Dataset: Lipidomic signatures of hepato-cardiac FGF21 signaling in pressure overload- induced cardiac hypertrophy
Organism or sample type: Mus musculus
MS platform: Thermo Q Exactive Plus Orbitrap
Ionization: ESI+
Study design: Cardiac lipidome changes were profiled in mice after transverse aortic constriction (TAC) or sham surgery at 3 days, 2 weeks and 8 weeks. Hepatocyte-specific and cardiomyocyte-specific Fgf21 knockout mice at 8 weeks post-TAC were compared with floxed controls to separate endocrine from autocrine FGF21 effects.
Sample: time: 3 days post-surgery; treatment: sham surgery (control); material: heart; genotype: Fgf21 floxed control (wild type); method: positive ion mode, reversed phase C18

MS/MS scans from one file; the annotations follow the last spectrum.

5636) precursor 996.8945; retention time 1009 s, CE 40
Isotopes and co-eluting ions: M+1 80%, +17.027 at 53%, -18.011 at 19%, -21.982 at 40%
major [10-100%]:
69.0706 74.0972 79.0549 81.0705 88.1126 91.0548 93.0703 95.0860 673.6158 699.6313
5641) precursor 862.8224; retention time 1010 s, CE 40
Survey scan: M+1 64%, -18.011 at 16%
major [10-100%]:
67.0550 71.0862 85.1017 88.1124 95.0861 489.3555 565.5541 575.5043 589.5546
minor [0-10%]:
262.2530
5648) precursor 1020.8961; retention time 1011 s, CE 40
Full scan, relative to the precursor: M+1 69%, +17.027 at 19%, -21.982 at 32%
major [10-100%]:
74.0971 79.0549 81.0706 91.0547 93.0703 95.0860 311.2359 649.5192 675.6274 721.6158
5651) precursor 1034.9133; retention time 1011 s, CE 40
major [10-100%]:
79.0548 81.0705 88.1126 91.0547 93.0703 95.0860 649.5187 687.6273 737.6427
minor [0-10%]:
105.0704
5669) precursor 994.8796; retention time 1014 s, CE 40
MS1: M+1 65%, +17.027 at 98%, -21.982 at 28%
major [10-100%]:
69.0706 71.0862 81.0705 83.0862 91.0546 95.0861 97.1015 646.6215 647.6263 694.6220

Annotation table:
5636 (996.8945): Composition C64H118NO6+; not identified further. Likely class: Glycerolipids. Confidence 0.98.
Peaks:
699.6313 = C46H83O4+
673.6158 = C44H81O4+
95.0860 = C7H11+
93.0703 = C7H9+
91.0548 = C7H7+
81.0705 = C6H9+
79.0549 = C6H7+
69.0706 = C5H9+
5641 (862.8224): Composition C55H108NO5+; not identified further. Likely class: Glycerolipids.
Peaks:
589.5546 = C39H73O3+
565.5541 = C37H73O3+
262.2530 = C18H32N+
95.0861 = C7H11+
85.1017 = C6H13+
71.0862 = C5H11+
67.0550 = C5H7+
5648 (1020.8961): Composition C66H118NO6+; not identified further. Confidence 0.99.
Peaks:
721.6158 = C48H81O4+
675.6274 = C44H83O4+
649.5192 = C43H69O4+
95.0860 = C7H11+
93.0703 = C7H9+
91.0547 = C7H7+
81.0706 = C6H9+
79.0549 = C6H7+
5651 (1034.9133): Composition C67H120NO6+; not identified further. Likely class: Glycerolipids. Confidence 0.93.
Peaks:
737.6427 = C49H85O4+
687.6273 = C45H83O4+
649.5187 = C43H69O4+
105.0704 = C8H9+
95.0860 = C7H11+
93.0703 = C7H9+
91.0547 = C7H7+
81.0705 = C6H9+
79.0548 = C6H7+
5669 (994.8796): Composition C64H116NO6+; not identified further. Confidence 0.91.
Peaks:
97.1015 = C7H13+
95.0861 = C7H11+
91.0546 = C7H7+
83.0862 = C6H11+
81.0705 = C6H9+
71.0862 = C5H11+
69.0706 = C5H9+
